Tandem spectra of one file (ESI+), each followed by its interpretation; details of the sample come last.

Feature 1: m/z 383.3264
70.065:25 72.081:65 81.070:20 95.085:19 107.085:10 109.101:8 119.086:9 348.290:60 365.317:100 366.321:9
Ion C22H43N2O3+, likely [M+H]+ of C22H42N2O3; structure open. Eluted at 4.6 min.

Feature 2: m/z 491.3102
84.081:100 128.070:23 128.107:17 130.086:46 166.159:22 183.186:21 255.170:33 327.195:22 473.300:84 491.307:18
Best ion formula, uncertain: C27H43N2O6+. Eluted at 4.6 min.

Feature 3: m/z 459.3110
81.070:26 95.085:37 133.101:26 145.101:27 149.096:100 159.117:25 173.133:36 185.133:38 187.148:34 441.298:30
Composition C28H43O5+; not identified further. Eluted at 4.6 min.

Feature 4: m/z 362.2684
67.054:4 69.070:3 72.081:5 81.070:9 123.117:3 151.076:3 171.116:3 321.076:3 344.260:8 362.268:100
Composition C22H36NO3+; not identified further. Eluted at 4.6 min.

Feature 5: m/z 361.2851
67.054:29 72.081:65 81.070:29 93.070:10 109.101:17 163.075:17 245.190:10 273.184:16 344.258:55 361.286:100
Composition C22H37N2O2+; not identified further. Eluted at 4.6 min.

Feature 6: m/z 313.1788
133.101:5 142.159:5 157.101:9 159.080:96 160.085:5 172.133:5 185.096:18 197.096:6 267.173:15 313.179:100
Composition C20H25O3+; not identified further. Likely class: Prenol lipids. Eluted at 4.6 min.

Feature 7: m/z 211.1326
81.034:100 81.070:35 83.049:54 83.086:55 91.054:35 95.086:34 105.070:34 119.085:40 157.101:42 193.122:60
Composition C12H19O3+; not identified further. Eluted at 4.7 min.

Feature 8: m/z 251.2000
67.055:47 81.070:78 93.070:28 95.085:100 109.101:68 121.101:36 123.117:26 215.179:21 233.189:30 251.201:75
Composition C16H27O2+; not identified further. Likely class: Fatty Acyls. Eluted at 4.7 min.

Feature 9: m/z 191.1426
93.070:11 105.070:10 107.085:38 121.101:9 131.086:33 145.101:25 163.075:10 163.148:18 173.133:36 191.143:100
Composition C13H19O+; not identified further. Eluted at 4.6 min.

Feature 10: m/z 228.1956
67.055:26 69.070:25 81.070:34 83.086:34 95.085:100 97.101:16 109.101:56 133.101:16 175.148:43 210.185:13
Composition C13H26NO2+; not identified further. Eluted at 4.7 min.

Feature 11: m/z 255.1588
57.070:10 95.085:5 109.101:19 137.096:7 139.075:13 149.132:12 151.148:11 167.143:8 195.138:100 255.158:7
Composition C14H23O4+; not identified further. Eluted at 4.8 min.

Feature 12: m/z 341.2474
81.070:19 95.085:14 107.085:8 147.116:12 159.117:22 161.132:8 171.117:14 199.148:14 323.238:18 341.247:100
Composition C23H33O2+; not identified further. Likely class: Steroids and steroid derivatives. Eluted at 4.6 min.

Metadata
Species: Mus musculus
MS platform: Q Exactive
Method: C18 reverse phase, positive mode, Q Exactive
Latitude and longitude as deposited: 42.06 N, 87.67 W
Material: stool
Time: post stress
Extract: methanol-water (1:1)
Strain: C57BL/6N
Treatment: MV
Sleep: ad libitum
Project: ONR Primary - Stool
